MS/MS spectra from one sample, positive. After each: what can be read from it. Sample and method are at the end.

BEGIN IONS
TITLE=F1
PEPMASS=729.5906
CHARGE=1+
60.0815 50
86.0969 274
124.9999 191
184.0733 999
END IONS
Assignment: Fragments are those of a sphingomyelin. Mass fits SM 36:2;O2, C41H81N2O6P, as [M+H]+. Elutes at 497 s.
Assigned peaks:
  184.0733: C5H15NO4P+
  124.9999: C2H6O4P+
  86.0969: C5H12N+
  60.0815: C3H10N+

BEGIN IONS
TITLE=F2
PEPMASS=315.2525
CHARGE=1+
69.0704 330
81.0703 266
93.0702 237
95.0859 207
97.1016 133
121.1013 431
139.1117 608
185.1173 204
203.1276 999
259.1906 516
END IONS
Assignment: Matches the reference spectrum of Dibutyl sebacate. Formula C18H34O4, ion [M+H]+, structure CCCCOC(=O)CCCCCCCCC(=O)OCCCC. (Fatty Acyls). Elutes at 497 s.
Assigned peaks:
  259.1906: C14H27O4+ (*OC(=O)CCCCCCCCC(=O)OCCCC)
  203.1276: C10H19O4+
  185.1173: C10H17O3+
  139.1117: C9H15O+
  121.1013: C9H13+
  97.1016: C7H13+
  95.0859: C7H11+
  93.0702: C7H9+
  81.0703: C6H9+
  69.0704: C5H9+

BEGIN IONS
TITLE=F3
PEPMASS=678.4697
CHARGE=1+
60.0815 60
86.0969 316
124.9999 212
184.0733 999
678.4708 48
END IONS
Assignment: The ion is C35H69NO9P+. Likely class: Glycerophospholipids. Elutes at 498 s.
Assigned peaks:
  678.4708: C35H69NO9P+ (precursor)
  184.0733: C5H15NO4P+
  124.9999: C2H6O4P+
  86.0969: C5H12N+
  60.0815: C3H10N+

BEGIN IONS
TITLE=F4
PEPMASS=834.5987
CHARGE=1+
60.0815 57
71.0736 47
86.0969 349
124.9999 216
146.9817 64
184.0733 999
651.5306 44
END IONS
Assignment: Lipid PC 40:6 (C48H84NO8P, [M+H]+); chains and positions are not fixed. Elutes at 505 s.
Assigned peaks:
  184.0733: C5H15NO4P+
  124.9999: C2H6O4P+
  86.0969: C5H12N+
  60.0815: C3H10N+

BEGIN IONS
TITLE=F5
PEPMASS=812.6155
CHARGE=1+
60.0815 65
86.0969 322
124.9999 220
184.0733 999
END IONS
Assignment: Lipid: PC 38:3 (C46H86NO8P, [M+H]+). Elutes at 506 s.
Assigned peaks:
  184.0733: C5H15NO4P+
  124.9999: C2H6O4P+
  86.0969: C5H12N+
  60.0815: C3H10N+

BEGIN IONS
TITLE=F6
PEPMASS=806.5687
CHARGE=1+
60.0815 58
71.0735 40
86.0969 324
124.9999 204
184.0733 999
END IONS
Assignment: Lipid PC 38:6 (C46H80NO8P, [M+H]+); chains and positions are not fixed. Elutes at 513 s.
Assigned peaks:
  184.0733: C5H15NO4P+
  124.9999: C2H6O4P+
  86.0969: C5H12N+
  60.0815: C3H10N+

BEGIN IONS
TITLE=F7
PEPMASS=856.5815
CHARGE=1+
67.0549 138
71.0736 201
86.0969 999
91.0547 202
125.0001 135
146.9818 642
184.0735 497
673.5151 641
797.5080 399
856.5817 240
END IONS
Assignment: Ion C48H84NNaO8P+, likely [M+Na]+ of C48H84NO8P; structure open. Likely class: Glycerophospholipids. Elutes at 515 s.
Assigned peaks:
  856.5817: C48H84NNaO8P+ (precursor)
  797.5080: C45H75NaO8P+ (loss of C3H9N)
  146.9818: C2H5NaO4P+
  91.0547: C7H7+
  86.0969: C5H12N+
  67.0549: C5H7+

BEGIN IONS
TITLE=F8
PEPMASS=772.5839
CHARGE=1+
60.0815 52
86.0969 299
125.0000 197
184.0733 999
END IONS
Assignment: The ion is C43H83NO8P+. Likely class: Glycerophospholipids. Elutes at 517 s.
Assigned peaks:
  184.0733: C5H15NO4P+
  125.0000: C2H6O4P+
  86.0969: C5H12N+
  60.0815: C3H10N+

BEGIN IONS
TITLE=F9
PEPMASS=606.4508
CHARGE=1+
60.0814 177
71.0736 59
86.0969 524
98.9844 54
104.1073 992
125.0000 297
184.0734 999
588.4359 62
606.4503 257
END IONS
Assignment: Level 3: LPC 24:1 | C32H64NO7P | [M+H]+. Elutes at 517 s.
Assigned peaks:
  606.4503: C32H65NO7P+ (precursor)
  184.0734: C5H15NO4P+
  125.0000: C2H6O4P+
  104.1073: C5H14NO+
  98.9844: H4O4P+
  86.0969: C5H12N+
  60.0814: C3H10N+

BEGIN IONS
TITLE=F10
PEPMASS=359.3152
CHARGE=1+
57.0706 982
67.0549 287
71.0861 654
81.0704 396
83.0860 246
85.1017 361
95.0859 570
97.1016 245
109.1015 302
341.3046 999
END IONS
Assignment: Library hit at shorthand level: MG 18:0 | C21H42O4 | [M+H]+. (monoacylglycerol). Elutes at 522 s.
Assigned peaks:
  341.3046: C21H41O3+ (loss of H2O)
  109.1015: C8H13+
  97.1016: C7H13+
  95.0859: C7H11+
  85.1017: C6H13+
  83.0860: C6H11+
  81.0704: C6H9+
  71.0861: C5H11+
  67.0549: C5H7+
  57.0706: C4H9+

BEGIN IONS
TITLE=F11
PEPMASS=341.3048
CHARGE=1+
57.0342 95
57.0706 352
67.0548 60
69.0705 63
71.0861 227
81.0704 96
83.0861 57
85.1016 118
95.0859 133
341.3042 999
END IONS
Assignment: The ion is C21H41O3+. Likely class: Glycerolipids. Elutes at 522 s.
Assigned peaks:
  341.3042: C21H41O3+ (precursor)
  95.0859: C7H11+
  85.1016: C6H13+
  83.0861: C6H11+
  81.0704: C6H9+
  71.0861: C5H11+
  69.0705: C5H9+
  67.0548: C5H7+
  57.0706: C4H9+
  57.0342: C3H5O+

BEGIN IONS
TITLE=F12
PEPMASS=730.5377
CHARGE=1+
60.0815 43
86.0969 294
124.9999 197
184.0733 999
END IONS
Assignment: PC 32:2, C40H76NO8P, [M+H]+; phosphatidylcholine by its class-specific fragments. Only the total of carbons and double bonds is known. Elutes at 522 s.
Assigned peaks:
  184.0733: C5H15NO4P+
  124.9999: C2H6O4P+
  86.0969: C5H12N+
  60.0815: C3H10N+

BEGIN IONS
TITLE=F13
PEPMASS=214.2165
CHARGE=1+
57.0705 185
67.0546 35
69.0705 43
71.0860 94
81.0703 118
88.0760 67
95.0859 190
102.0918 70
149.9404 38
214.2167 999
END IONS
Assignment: The ion is C13H28NO+. Likely class: Fatty Acyls. Elutes at 523 s.
Assigned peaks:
  214.2167: C13H28NO+ (precursor)
  102.0918: C5H12NO+
  95.0859: C7H11+
  88.0760: C4H10NO+
  81.0703: C6H9+
  71.0860: C5H11+
  69.0705: C5H9+
  67.0546: C5H7+
  57.0705: C4H9+

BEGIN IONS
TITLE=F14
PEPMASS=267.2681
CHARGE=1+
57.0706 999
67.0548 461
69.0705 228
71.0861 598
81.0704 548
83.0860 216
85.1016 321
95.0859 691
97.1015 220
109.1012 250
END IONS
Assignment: The ion is C18H35O+. Likely class: Fatty Acyls. Elutes at 524 s.
Assigned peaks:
  109.1012: C8H13+
  97.1015: C7H13+
  95.0859: C7H11+
  85.1016: C6H13+
  83.0860: C6H11+
  81.0704: C6H9+
  71.0861: C5H11+
  69.0705: C5H9+
  67.0548: C5H7+
  57.0706: C4H9+

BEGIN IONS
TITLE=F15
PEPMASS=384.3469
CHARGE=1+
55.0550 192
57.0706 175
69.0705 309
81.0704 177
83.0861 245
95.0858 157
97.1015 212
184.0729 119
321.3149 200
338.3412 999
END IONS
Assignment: Ion C23H46NO3+, likely [M+H]+ of C23H45NO3; structure open. Elutes at 528 s.
Assigned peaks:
  338.3412: C22H44NO+ (loss of CH2O2)
  321.3149: C22H41O+ (loss of CH5NO2)
  97.1015: C7H13+
  95.0858: C7H11+
  83.0861: C6H11+
  81.0704: C6H9+
  69.0705: C5H9+
  57.0706: C4H9+
  55.0550: C4H7+

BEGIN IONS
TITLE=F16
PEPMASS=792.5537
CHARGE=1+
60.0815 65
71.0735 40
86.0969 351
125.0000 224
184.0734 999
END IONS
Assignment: The ion is C45H79NO8P+. Likely class: Glycerophospholipids. Elutes at 530 s.
Assigned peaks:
  184.0734: C5H15NO4P+
  125.0000: C2H6O4P+
  86.0969: C5H12N+
  60.0815: C3H10N+

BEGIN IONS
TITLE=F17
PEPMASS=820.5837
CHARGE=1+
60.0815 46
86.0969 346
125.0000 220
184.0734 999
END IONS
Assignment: Ion C47H83NO8P+, likely [M+H]+ of C47H82NO8P; structure open. Likely class: Glycerophospholipids. Elutes at 531 s.
Assigned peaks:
  184.0734: C5H15NO4P+
  125.0000: C2H6O4P+
  86.0969: C5H12N+
  60.0815: C3H10N+

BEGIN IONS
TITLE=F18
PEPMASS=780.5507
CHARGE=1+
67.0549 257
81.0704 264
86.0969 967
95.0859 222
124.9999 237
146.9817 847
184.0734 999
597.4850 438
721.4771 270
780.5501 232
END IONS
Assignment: The ion is C42H80NNaO8P+. Likely class: Glycerophospholipids. Elutes at 534 s.
Assigned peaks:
  780.5501: C42H80NNaO8P+ (precursor)
  721.4771: C39H71NaO8P+ (loss of C3H9N)
  146.9817: C2H5NaO4P+
  95.0859: C7H11+
  86.0969: C5H12N+
  81.0704: C6H9+
  67.0549: C5H7+

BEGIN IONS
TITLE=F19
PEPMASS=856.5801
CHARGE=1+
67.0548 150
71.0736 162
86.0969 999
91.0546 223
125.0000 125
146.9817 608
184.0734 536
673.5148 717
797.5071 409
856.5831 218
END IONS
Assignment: Ion C48H84NNaO8P+, likely [M+Na]+ of C48H84NO8P; structure open. Likely class: Glycerophospholipids. Elutes at 536 s.
Assigned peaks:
  856.5831: C48H84NNaO8P+ (precursor)
  146.9817: C2H5NaO4P+
  91.0546: C7H7+
  86.0969: C5H12N+
  67.0548: C5H7+

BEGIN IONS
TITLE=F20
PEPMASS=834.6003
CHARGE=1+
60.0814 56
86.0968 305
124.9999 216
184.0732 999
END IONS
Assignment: [M+H]+ of PC 40:6, C48H84NO8P (rule-based lipid annotation). Elutes at 537 s.
Assigned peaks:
  184.0732: C5H15NO4P+
  124.9999: C2H6O4P+
  86.0968: C5H12N+
  60.0814: C3H10N+

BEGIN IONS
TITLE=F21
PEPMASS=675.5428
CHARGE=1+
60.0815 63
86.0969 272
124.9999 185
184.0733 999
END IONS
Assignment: Fragments are those of a sphingomyelin. Mass fits SM 32:1;O2, C37H75N2O6P, as [M+H]+. Elutes at 537 s.
Assigned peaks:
  184.0733: C5H15NO4P+
  124.9999: C2H6O4P+
  86.0969: C5H12N+
  60.0815: C3H10N+

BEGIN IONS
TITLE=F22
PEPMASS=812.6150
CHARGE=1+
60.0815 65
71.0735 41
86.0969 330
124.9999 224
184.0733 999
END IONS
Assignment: [M+H]+ of PC 38:3, C46H86NO8P (rule-based lipid annotation). Elutes at 538 s.
Assigned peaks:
  184.0733: C5H15NO4P+
  124.9999: C2H6O4P+
  86.0969: C5H12N+
  60.0815: C3H10N+

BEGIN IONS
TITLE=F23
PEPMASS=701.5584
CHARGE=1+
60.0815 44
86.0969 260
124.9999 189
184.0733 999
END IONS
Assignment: [M+H]+ of SM 34:2;O2, C39H77N2O6P (rule-based lipid annotation). Elutes at 540 s.
Assigned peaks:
  184.0733: C5H15NO4P+
  124.9999: C2H6O4P+
  86.0969: C5H12N+
  60.0815: C3H10N+

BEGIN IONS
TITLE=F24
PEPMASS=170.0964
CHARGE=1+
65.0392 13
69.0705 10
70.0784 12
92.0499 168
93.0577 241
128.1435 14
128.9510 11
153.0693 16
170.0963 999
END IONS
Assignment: The ion is C12H12N+. Likely class: Benzene and substituted derivatives. Elutes at 545 s.
Assigned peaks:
  170.0963: C12H12N+ (precursor)
  153.0693: C12H9+ (loss of NH3)
  93.0577: C6H7N+•
  92.0499: C6H6N+ (loss of C6H6)
  65.0392: C5H5+

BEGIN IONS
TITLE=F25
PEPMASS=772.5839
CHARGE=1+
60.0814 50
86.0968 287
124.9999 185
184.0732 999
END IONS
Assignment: The ion is C43H83NO8P+. Likely class: Glycerophospholipids. Elutes at 549 s.
Assigned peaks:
  184.0732: C5H15NO4P+
  124.9999: C2H6O4P+
  86.0968: C5H12N+
  60.0814: C3H10N+

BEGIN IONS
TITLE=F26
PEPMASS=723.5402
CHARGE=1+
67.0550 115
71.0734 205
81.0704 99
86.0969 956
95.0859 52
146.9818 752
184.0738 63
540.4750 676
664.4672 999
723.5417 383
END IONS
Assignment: Ion C39H77N2NaO6P+, likely [M+Na]+ of C39H77N2O6P; structure open. Likely class: Sphingolipids. Elutes at 549 s.
Assigned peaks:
  723.5417: C39H77N2NaO6P+ (precursor)
  664.4672: C36H68NNaO6P+ (loss of C3H9N)
  540.4750: C34H63NNaO2+
  146.9818: C2H5NaO4P+
  95.0859: C7H11+
  86.0969: C5H12N+
  81.0704: C6H9+
  67.0550: C5H7+

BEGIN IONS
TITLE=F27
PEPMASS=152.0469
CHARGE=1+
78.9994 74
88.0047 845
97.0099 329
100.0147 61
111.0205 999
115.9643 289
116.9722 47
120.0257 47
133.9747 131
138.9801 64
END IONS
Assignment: Unassigned. Elutes at 552 s.

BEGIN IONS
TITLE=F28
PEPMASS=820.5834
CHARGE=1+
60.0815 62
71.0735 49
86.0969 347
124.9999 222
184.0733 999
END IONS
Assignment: The ion is C47H83NO8P+. Likely class: Glycerophospholipids. Elutes at 554 s.
Assigned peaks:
  184.0733: C5H15NO4P+
  124.9999: C2H6O4P+
  86.0969: C5H12N+
  60.0815: C3H10N+

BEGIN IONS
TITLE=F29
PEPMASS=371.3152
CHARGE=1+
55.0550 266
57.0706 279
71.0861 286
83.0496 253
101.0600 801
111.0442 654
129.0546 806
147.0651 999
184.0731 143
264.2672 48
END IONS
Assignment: Putatively Di(2-ethylhexyl) adipate (C22H42O4, [M+H]+): CCCCC(CC)COC(=O)CCCCC(=O)OCC(CC)CCCC. Belongs to Fatty Acyls. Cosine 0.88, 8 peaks. Elutes at 556 s.
Assigned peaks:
  147.0651: C6H11O4+
  129.0546: C6H9O3+
  111.0442: C6H7O2+
  101.0600: C5H9O2+
  83.0496: C5H7O+
  71.0861: C5H11+
  57.0706: C4H9+ (*CCCC)
  55.0550: C4H7+

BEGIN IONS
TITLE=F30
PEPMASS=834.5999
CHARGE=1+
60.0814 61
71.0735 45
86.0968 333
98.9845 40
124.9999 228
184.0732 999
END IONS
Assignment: PC 40:6, C48H84NO8P, [M+H]+; phosphatidylcholine by its class-specific fragments. Elutes at 558 s.
Assigned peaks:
  184.0732: C5H15NO4P+
  124.9999: C2H6O4P+
  98.9845: H4O4P+
  86.0968: C5H12N+
  60.0814: C3H10N+

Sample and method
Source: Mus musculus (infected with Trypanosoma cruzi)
MS platform: Q Exactive
Study design: Blood plasma from mice infected with Trypanosoma cruzi (Chagas disease) was profiled by untargeted LC-MS in positive mode, with acute and chronic stage animals. Animals were untreated or given vehicle, benznidazole or carnitine, to see treatment effects on plasma metabolites.
Sample: method: polar C18, positive mode, Q Exactive; latitude and longitude as deposited: 35.19 N, 97.44 W; extract: methanol (100%); health: acute Chagas disease; treatment: benznidazole; material: blood plasma
Dataset: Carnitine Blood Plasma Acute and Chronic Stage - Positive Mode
